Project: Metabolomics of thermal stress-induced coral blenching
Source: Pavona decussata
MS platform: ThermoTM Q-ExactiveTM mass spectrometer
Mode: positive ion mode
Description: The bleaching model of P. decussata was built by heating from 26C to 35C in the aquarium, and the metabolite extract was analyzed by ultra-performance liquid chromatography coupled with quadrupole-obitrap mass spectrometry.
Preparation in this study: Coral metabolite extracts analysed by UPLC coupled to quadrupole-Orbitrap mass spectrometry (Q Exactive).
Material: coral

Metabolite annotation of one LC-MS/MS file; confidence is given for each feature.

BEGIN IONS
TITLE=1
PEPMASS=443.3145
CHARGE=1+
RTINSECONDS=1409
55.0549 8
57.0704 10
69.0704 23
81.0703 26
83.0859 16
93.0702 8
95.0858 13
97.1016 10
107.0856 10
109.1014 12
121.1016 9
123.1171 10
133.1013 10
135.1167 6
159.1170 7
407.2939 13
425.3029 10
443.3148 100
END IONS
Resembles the [M+H]+ spectrum of Ergosterol peroxide (CC(C)C(C)C=CC(C)C1CCC2C1(C)CCC1C23C=CC2(CC(O)CCC12C)OO3, m/z 429.3363); the precursor differs by +O -H2. Ion C28H43O4+, neutral C28H42O4. Reads as CH2 oxidized to a carbonyl. The link is tentative.
Fragment ions: 55.0549 C4H7+; 57.0704 C4H9+; 69.0704 C5H9+; 81.0703 C6H9+; 83.0859 C6H11+; 93.0702 C7H9+; 95.0858 C7H11+; 97.1016 C7H13+; 107.0856 C8H11+; 109.1014 C8H13+; 121.1016 C9H13+; 123.1171 C9H15+; 133.1013 C10H13+; 135.1167 C10H15+; 159.1170 C12H15+; 407.2939 C28H39O2+; 443.3148 C28H43O4+ precursor

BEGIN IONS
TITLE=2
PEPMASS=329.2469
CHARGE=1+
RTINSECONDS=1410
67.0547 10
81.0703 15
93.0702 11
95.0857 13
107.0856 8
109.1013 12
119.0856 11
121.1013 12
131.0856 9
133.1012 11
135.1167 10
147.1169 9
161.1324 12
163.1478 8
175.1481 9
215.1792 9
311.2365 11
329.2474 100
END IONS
The ion is C22H33O2+. Likely class: Fatty Acyls. (p = 1.00).
Fragment ions: 67.0547 C5H7+; 81.0703 C6H9+; 93.0702 C7H9+; 95.0857 C7H11+; 107.0856 C8H11+; 109.1013 C8H13+; 119.0856 C9H11+; 121.1013 C9H13+; 131.0856 C10H11+; 133.1012 C10H13+; 135.1167 C10H15+; 147.1169 C11H15+; 161.1324 C12H17+; 163.1478 C12H19+; 175.1481 C13H19+; 215.1792 C16H23+; 311.2365 C22H31O+; 329.2474 C22H33O2+ precursor

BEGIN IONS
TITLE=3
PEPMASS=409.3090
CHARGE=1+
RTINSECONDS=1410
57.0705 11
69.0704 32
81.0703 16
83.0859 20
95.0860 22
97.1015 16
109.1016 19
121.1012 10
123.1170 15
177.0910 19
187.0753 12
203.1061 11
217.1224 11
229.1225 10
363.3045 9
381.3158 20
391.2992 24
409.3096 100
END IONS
Ion formula probably C28H41O2+. Another ion of the same compound would help confirm this. (p = 0.85).
Fragment ions: 57.0705 C4H9+; 69.0704 C5H9+; 81.0703 C6H9+; 83.0859 C6H11+; 95.0860 C7H11+; 97.1015 C7H13+; 109.1016 C8H13+; 121.1012 C9H13+; 123.1170 C9H15+; 177.0910 C11H13O2+; 187.0753 C12H11O2+; 203.1061 C13H15O2+; 217.1224 C14H17O2+; 229.1225 C15H17O2+; 363.3045 C27H39+; 381.3158 C27H41O+; 391.2992 C28H39O+; 409.3096 C28H41O2+ precursor

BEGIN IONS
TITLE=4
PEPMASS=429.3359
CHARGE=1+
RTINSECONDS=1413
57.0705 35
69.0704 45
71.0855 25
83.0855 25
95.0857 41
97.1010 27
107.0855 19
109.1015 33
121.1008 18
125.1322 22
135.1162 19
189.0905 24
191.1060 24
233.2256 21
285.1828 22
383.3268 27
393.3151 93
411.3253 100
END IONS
Ion C28H45O3+, likely [M+H]+ of C28H44O3; structure open. (p = 0.85).
Chance of each structure for C28H44O3 [M+H]+: 19% Ergosterol peroxide, CC(C)C(C)C=CC(C)C1CCC2C1(C)CCC1C23C=CC2(CC(O)CCC12C)OO3; 7% 3beta,5alpha-dihydroxyergosta-7,22-dien-6-one, CC(C)C(C)C=CC(C)C1CCC2C3=CC(=O)C4(O)CC(O)CCC4(C)C3CCC21C; 74% none of these
Fragment ions: 57.0705 C4H9+; 69.0704 C5H9+; 71.0855 C5H11+; 83.0855 C6H11+; 95.0857 C7H11+; 97.1010 C7H13+; 107.0855 C8H11+; 109.1015 C8H13+; 121.1008 C9H13+; 125.1322 C9H17+; 135.1162 C10H15+; 189.0905 C12H13O2+; 191.1060 C12H15O2+; 393.3151 C28H41O+; 411.3253 C28H43O2+

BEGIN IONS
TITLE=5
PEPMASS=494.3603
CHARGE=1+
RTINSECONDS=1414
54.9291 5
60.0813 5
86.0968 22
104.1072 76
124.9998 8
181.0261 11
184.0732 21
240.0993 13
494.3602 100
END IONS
Ion C25H53NO6P+, likely [M+H]+ of C25H52NO6P; structure open. Likely class: Glycerophospholipids. (p = 0.96).
Fragment ions: 60.0813 C3H10N+; 86.0968 C5H12N+; 104.1072 C5H14NO+; 124.9998 C2H6O4P+; 181.0261 C5H10O5P+; 184.0732 C5H15NO4P+; 240.0993 C8H19NO5P+; 494.3602 C25H53NO6P+ precursor

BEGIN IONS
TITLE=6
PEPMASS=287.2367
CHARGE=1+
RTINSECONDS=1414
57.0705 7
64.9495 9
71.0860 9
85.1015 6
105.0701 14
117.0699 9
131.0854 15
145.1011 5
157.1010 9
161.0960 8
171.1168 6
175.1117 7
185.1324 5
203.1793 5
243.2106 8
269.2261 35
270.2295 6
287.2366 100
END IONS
The ion is C20H31O+. (p = 1.00).
Fragment ions: 57.0705 C4H9+; 71.0860 C5H11+; 85.1015 C6H13+; 105.0701 C8H9+; 117.0699 C9H9+; 131.0854 C10H11+; 145.1011 C11H13+; 157.1010 C12H13+; 161.0960 C11H13O+; 171.1168 C13H15+; 175.1117 C12H15O+; 185.1324 C14H17+; 203.1793 C15H23+; 243.2106 C18H27+; 269.2261 C20H29+; 287.2366 C20H31O+ precursor

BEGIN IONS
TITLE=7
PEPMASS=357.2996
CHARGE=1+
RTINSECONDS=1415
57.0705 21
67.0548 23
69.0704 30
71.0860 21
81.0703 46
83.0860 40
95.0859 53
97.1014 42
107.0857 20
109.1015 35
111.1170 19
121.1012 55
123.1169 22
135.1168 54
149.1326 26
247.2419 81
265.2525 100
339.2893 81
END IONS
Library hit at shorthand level: MG 18:1 | C21H40O4 | [M+H]+. Belongs to monoacylglycerol.
Fragment ions: 57.0705 C4H9+; 67.0548 C5H7+; 69.0704 C5H9+; 71.0860 C5H11+; 81.0703 C6H9+; 83.0860 C6H11+; 95.0859 C7H11+; 97.1014 C7H13+; 107.0857 C8H11+; 109.1015 C8H13+; 111.1170 C8H15+; 121.1012 C9H13+; 123.1169 C9H15+; 135.1168 C10H15+; 149.1326 C11H17+; 247.2419 C18H31+; 265.2525 C18H33O+; 339.2893 C21H39O3+

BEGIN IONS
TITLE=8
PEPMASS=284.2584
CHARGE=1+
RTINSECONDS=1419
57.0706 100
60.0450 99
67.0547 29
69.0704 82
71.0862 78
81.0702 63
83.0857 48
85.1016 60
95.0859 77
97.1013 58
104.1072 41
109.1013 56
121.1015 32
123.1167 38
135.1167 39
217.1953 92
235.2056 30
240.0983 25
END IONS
The ion is C17H34NO2+. (p = 0.99).
Fragment ions: 57.0706 C4H9+; 60.0450 C2H6NO+; 67.0547 C5H7+; 69.0704 C5H9+; 71.0862 C5H11+; 81.0702 C6H9+; 83.0857 C6H11+; 85.1016 C6H13+; 95.0859 C7H11+; 97.1013 C7H13+; 104.1072 C5H14NO+; 109.1013 C8H13+; 121.1015 C9H13+; 123.1167 C9H15+; 135.1167 C10H15+; 217.1953 C16H25+; 235.2056 C16H27O+

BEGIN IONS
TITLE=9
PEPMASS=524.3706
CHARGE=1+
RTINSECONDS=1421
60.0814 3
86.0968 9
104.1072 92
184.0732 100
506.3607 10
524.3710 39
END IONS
LPC 18:0, C26H54NO7P, [M+H]+; lysophosphatidylcholine by its class-specific fragments.
Fragment ions: 86.0968 C5H12N+; 104.1072 C5H14NO+; 184.0732 C5H15NO4P+; 506.3607 C26H53NO6P+; 524.3710 C26H55NO7P+ precursor

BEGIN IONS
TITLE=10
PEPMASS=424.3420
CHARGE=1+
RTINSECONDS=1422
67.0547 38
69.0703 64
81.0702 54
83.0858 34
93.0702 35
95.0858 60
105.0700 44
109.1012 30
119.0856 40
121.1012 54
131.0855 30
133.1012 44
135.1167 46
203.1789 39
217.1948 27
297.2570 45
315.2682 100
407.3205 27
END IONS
Ion C25H46NO4+, likely [M+NH4]+ of C25H42O4; structure open. (p = 0.99).
Fragment ions: 67.0547 C5H7+; 69.0703 C5H9+; 81.0702 C6H9+; 83.0858 C6H11+; 93.0702 C7H9+; 95.0858 C7H11+; 105.0700 C8H9+; 109.1012 C8H13+; 119.0856 C9H11+; 121.1012 C9H13+; 131.0855 C10H11+; 133.1012 C10H13+; 135.1167 C10H15+; 203.1789 C15H23+; 217.1948 C16H25+; 297.2570 C22H33+; 315.2682 C22H35O+

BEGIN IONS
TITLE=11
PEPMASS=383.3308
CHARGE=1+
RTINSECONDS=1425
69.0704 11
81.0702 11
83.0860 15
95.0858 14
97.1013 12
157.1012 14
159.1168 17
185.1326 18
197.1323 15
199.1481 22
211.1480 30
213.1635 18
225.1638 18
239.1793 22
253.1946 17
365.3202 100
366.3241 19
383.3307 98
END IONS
The ion is C27H43O+. Likely class: Steroids and steroid derivatives. (p = 1.00).
Fragment ions: 69.0704 C5H9+; 81.0702 C6H9+; 83.0860 C6H11+; 95.0858 C7H11+; 97.1013 C7H13+; 157.1012 C12H13+; 159.1168 C12H15+; 185.1326 C14H17+; 197.1323 C15H17+; 199.1481 C15H19+; 211.1480 C16H19+; 213.1635 C16H21+; 225.1638 C17H21+; 239.1793 C18H23+; 253.1946 C19H25+; 365.3202 C27H41+; 383.3307 C27H43O+ precursor

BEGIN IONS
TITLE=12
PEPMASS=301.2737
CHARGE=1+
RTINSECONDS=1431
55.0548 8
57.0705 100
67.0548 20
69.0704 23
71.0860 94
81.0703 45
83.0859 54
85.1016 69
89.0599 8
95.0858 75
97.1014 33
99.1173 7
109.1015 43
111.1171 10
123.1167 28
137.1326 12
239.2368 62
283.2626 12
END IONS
Ion C18H37O3+, likely [M+H]+ of C18H36O3; structure open. (p = 0.99).
Chance of each structure for C18H36O3 [M+H]+: 50% 2-Hydroxyethyl palmitate, CCCCCCCCCCCCCCCC(=O)OCCO; 4% 2-hydroxypropyl pentadecanoate, CCCCCCCCCCCCCCC(=O)OCC(C)O; 46% none of these
Fragment ions: 55.0548 C4H7+; 57.0705 C4H9+; 67.0548 C5H7+; 69.0704 C5H9+; 71.0860 C5H11+; 81.0703 C6H9+; 83.0859 C6H11+; 85.1016 C6H13+; 95.0858 C7H11+; 97.1014 C7H13+; 99.1173 C7H15+; 109.1015 C8H13+; 111.1171 C8H15+; 123.1167 C9H15+; 137.1326 C10H17+; 239.2368 C16H31O+; 283.2626 C18H35O2+

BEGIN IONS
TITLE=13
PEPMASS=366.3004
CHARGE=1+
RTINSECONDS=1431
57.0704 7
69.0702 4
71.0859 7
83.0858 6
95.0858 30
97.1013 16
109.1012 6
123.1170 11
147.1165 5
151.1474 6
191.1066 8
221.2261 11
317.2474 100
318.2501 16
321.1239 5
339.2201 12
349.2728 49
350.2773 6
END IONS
Ion C22H40NO3+, likely [M+NH4]+ of C22H36O3; structure open. (p = 0.94).
Fragment ions: 57.0704 C4H9+; 69.0702 C5H9+; 71.0859 C5H11+; 83.0858 C6H11+; 95.0858 C7H11+; 97.1013 C7H13+; 109.1012 C8H13+; 123.1170 C9H15+; 147.1165 C11H15+; 191.1066 C12H15O2+; 221.2261 C16H29+; 317.2474 C21H33O2+

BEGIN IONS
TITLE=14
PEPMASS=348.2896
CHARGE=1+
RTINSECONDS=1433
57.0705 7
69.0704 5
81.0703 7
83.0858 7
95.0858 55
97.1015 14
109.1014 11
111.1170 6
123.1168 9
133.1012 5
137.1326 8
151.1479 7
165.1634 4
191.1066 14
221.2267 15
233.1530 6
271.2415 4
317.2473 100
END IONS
The ion is C22H38NO2+. (p = 0.98).
Fragment ions: 57.0705 C4H9+; 69.0704 C5H9+; 81.0703 C6H9+; 83.0858 C6H11+; 95.0858 C7H11+; 97.1015 C7H13+; 109.1014 C8H13+; 111.1170 C8H15+; 123.1168 C9H15+; 133.1012 C10H13+; 137.1326 C10H17+; 151.1479 C11H19+; 165.1634 C12H21+; 191.1066 C12H15O2+; 221.2267 C16H29+; 271.2415 C20H31+; 317.2473 C21H33O2+

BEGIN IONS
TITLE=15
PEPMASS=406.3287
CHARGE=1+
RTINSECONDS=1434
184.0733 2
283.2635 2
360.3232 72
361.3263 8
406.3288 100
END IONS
Ion C23H45NNaO3+, likely [M+Na]+ of C23H45NO3; structure open. Another ion of the same compound would help confirm this. (p = 0.91).
Fragment ions: 360.3232 C22H43NNaO+; 406.3288 C23H45NNaO3+ precursor

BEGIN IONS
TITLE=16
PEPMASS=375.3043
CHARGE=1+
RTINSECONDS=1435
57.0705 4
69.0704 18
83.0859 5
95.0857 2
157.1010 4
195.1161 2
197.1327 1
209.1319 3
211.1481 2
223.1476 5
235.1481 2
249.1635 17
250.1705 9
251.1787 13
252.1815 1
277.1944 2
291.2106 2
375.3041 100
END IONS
The ion is C28H39+. (p = 1.00).
Fragment ions: 57.0705 C4H9+; 69.0704 C5H9+; 83.0859 C6H11+; 95.0857 C7H11+; 157.1010 C12H13+; 197.1327 C15H17+; 209.1319 C16H17+; 211.1481 C16H19+; 223.1476 C17H19+; 235.1481 C18H19+; 249.1635 C19H21+; 291.2106 C22H27+; 375.3041 C28H39+ precursor

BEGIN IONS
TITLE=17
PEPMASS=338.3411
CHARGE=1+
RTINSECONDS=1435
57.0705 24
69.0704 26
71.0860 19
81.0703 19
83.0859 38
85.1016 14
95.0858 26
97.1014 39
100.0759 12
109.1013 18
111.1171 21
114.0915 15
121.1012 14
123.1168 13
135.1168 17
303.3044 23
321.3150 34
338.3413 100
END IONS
The ion is C22H44NO+. Likely class: Fatty Acyls. (p = 1.00).
Fragment ions: 57.0705 C4H9+; 69.0704 C5H9+; 71.0860 C5H11+; 81.0703 C6H9+; 83.0859 C6H11+; 85.1016 C6H13+; 95.0858 C7H11+; 97.1014 C7H13+; 100.0759 C5H10NO+; 109.1013 C8H13+; 111.1171 C8H15+; 114.0915 C6H12NO+; 121.1012 C9H13+; 123.1168 C9H15+; 135.1168 C10H15+; 303.3044 C22H39+; 321.3150 C22H41O+; 338.3413 C22H44NO+ precursor

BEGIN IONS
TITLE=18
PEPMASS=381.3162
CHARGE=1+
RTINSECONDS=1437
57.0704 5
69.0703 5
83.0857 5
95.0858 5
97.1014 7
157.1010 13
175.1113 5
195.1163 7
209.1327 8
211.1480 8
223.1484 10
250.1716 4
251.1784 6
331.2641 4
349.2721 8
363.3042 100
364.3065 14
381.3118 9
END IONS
The ion is C27H41O+. (p = 0.99).
Fragment ions: 57.0704 C4H9+; 69.0703 C5H9+; 83.0857 C6H11+; 95.0858 C7H11+; 97.1014 C7H13+; 157.1010 C12H13+; 175.1113 C12H15O+; 195.1163 C15H15+; 209.1327 C16H17+; 211.1480 C16H19+; 223.1484 C17H19+; 363.3042 C27H39+; 381.3118 C27H41O+ precursor

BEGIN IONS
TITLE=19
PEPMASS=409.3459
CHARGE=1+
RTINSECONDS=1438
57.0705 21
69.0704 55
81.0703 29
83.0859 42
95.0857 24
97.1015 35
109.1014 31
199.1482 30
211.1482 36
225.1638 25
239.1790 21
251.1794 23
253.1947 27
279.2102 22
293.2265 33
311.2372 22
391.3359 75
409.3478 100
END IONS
The ion is C29H45O+. Likely class: Steroids and steroid derivatives. (p = 0.99).
Fragment ions: 57.0705 C4H9+; 69.0704 C5H9+; 81.0703 C6H9+; 83.0859 C6H11+; 95.0857 C7H11+; 97.1015 C7H13+; 109.1014 C8H13+; 199.1482 C15H19+; 211.1482 C16H19+; 225.1638 C17H21+; 239.1790 C18H23+; 251.1794 C19H23+; 253.1947 C19H25+; 279.2102 C21H27+; 293.2265 C22H29+; 311.2372 C22H31O+; 391.3359 C29H43+; 409.3478 C29H45O+ precursor

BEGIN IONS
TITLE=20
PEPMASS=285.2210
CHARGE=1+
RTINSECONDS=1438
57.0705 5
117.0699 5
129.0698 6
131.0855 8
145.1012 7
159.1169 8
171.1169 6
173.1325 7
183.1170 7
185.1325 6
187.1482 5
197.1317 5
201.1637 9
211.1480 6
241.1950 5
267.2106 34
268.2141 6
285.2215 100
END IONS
The ion is C20H29O+. (p = 1.00).
Fragment ions: 57.0705 C4H9+; 117.0699 C9H9+; 129.0698 C10H9+; 131.0855 C10H11+; 145.1012 C11H13+; 159.1169 C12H15+; 171.1169 C13H15+; 173.1325 C13H17+; 183.1170 C14H15+; 185.1325 C14H17+; 187.1482 C14H19+; 201.1637 C15H21+; 211.1480 C16H19+; 241.1950 C18H25+; 267.2106 C20H27+; 285.2215 C20H29O+ precursor

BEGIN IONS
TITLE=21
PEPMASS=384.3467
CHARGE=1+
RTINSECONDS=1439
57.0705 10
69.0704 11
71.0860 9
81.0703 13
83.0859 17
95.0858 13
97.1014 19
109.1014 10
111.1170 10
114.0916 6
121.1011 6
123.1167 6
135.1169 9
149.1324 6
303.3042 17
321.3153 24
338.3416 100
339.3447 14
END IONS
Ion C23H46NO3+, likely [M+H]+ of C23H45NO3; structure open. (p = 0.96).
Chance of each structure for C23H45NO3 [M+H]+: 14% 23-amino-23-oxotricosanoic acid, NC(=O)CCCCCCCCCCCCCCCCCCCCCC(=O)O; 86% none of these
Fragment ions: 57.0705 C4H9+; 69.0704 C5H9+; 71.0860 C5H11+; 81.0703 C6H9+; 83.0859 C6H11+; 95.0858 C7H11+; 97.1014 C7H13+; 109.1014 C8H13+; 111.1170 C8H15+; 114.0916 C6H12NO+; 121.1011 C9H13+; 123.1167 C9H15+; 135.1169 C10H15+; 149.1324 C11H17+; 303.3042 C22H39+; 321.3153 C22H41O+; 338.3416 C22H44NO+

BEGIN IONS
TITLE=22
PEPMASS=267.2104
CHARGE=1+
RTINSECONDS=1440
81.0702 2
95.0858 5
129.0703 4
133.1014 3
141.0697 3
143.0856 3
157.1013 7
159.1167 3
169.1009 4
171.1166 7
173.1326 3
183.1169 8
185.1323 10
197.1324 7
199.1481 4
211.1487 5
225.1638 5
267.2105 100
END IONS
The ion is C20H27+. (p = 1.00).
Fragment ions: 81.0702 C6H9+; 95.0858 C7H11+; 129.0703 C10H9+; 133.1014 C10H13+; 141.0697 C11H9+; 143.0856 C11H11+; 157.1013 C12H13+; 159.1167 C12H15+; 169.1009 C13H13+; 171.1166 C13H15+; 173.1326 C13H17+; 183.1169 C14H15+; 185.1323 C14H17+; 197.1324 C15H17+; 199.1481 C15H19+; 211.1487 C16H19+; 225.1638 C17H21+; 267.2105 C20H27+ precursor

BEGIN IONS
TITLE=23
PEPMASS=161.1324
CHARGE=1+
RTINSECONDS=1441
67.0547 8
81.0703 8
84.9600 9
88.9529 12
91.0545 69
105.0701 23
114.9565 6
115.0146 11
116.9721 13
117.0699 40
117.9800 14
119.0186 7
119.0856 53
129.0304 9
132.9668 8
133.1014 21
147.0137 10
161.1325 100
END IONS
The ion is C12H17+. (p = 1.00).
Fragment ions: 67.0547 C5H7+; 81.0703 C6H9+; 91.0545 C7H7+; 105.0701 C8H9+; 117.0699 C9H9+; 119.0856 C9H11+; 133.1014 C10H13+; 161.1325 C12H17+ precursor

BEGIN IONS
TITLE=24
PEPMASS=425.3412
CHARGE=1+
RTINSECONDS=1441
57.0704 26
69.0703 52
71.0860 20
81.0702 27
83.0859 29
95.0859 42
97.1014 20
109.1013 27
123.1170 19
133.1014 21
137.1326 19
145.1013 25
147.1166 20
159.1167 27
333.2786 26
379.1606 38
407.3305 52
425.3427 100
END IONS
The ion is C29H45O2+. (p = 0.97).
Fragment ions: 57.0704 C4H9+; 69.0703 C5H9+; 71.0860 C5H11+; 81.0702 C6H9+; 83.0859 C6H11+; 95.0859 C7H11+; 97.1014 C7H13+; 109.1013 C8H13+; 123.1170 C9H15+; 133.1014 C10H13+; 137.1326 C10H17+; 145.1013 C11H13+; 147.1166 C11H15+; 159.1167 C12H15+; 333.2786 C22H37O2+; 407.3305 C29H43O+; 425.3427 C29H45O2+ precursor

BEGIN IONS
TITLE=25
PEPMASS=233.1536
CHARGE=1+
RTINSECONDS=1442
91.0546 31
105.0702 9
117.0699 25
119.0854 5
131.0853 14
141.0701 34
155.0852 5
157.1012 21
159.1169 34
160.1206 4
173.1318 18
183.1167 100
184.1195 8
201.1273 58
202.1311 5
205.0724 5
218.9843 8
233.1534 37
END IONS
The ion is C15H21O2+. (p = 1.00).
Fragment ions: 91.0546 C7H7+; 105.0702 C8H9+; 117.0699 C9H9+; 119.0854 C9H11+; 131.0853 C10H11+; 155.0852 C12H11+; 157.1012 C12H13+; 159.1169 C12H15+; 173.1318 C13H17+; 183.1167 C14H15+; 201.1273 C14H17O+; 233.1534 C15H21O2+ precursor

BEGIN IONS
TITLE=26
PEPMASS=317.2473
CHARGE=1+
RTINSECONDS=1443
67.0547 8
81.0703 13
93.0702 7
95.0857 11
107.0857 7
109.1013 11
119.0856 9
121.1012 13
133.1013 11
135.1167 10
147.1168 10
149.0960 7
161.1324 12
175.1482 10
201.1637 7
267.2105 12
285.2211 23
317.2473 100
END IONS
The ion is C21H33O2+. (p = 1.00).
Fragment ions: 67.0547 C5H7+; 81.0703 C6H9+; 93.0702 C7H9+; 95.0857 C7H11+; 107.0857 C8H11+; 109.1013 C8H13+; 119.0856 C9H11+; 121.1012 C9H13+; 133.1013 C10H13+; 135.1167 C10H15+; 147.1168 C11H15+; 149.0960 C10H13O+; 161.1324 C12H17+; 175.1482 C13H19+; 201.1637 C15H21+; 267.2105 C20H27+; 285.2211 C20H29O+; 317.2473 C21H33O2+ precursor

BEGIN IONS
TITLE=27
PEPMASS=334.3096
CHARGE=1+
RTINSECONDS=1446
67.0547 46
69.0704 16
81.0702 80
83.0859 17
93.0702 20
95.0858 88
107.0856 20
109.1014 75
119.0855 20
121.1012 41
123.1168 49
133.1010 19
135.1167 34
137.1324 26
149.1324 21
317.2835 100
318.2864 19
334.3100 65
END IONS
The ion is C22H40NO+. Likely class: Fatty Acyls. (p = 1.00).
Fragment ions: 67.0547 C5H7+; 69.0704 C5H9+; 81.0702 C6H9+; 83.0859 C6H11+; 93.0702 C7H9+; 95.0858 C7H11+; 107.0856 C8H11+; 109.1014 C8H13+; 119.0855 C9H11+; 121.1012 C9H13+; 123.1168 C9H15+; 133.1010 C10H13+; 135.1167 C10H15+; 137.1324 C10H17+; 149.1324 C11H17+; 317.2835 C22H37O+; 334.3100 C22H40NO+ precursor

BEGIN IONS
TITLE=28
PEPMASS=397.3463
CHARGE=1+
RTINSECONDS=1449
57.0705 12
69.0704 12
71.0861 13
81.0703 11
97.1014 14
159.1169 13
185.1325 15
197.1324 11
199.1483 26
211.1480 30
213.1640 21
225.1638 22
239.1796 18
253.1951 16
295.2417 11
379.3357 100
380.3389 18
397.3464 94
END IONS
The ion is C28H45O+. Likely class: Steroids and steroid derivatives. (p = 1.00).
Fragment ions: 57.0705 C4H9+; 69.0704 C5H9+; 71.0861 C5H11+; 81.0703 C6H9+; 97.1014 C7H13+; 159.1169 C12H15+; 185.1325 C14H17+; 197.1324 C15H17+; 199.1483 C15H19+; 211.1480 C16H19+; 213.1640 C16H21+; 225.1638 C17H21+; 239.1796 C18H23+; 253.1951 C19H25+; 295.2417 C22H31+; 379.3357 C28H43+; 397.3464 C28H45O+ precursor

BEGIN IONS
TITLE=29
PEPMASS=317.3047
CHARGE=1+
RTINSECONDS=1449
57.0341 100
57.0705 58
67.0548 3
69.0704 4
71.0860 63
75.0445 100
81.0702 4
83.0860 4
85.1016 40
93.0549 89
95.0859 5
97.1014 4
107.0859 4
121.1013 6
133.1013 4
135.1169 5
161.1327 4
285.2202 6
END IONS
C19H40O3, [M+H]+: MG O-16:0 or an isomer (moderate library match). Class: ether monoacylglycerol.
Fragment ions: 57.0341 C3H5O+; 57.0705 C4H9+; 69.0704 C5H9+; 71.0860 C5H11+; 75.0445 C3H7O2+; 85.1016 C6H13+; 93.0549 C3H9O3+; 97.1014 C7H13+
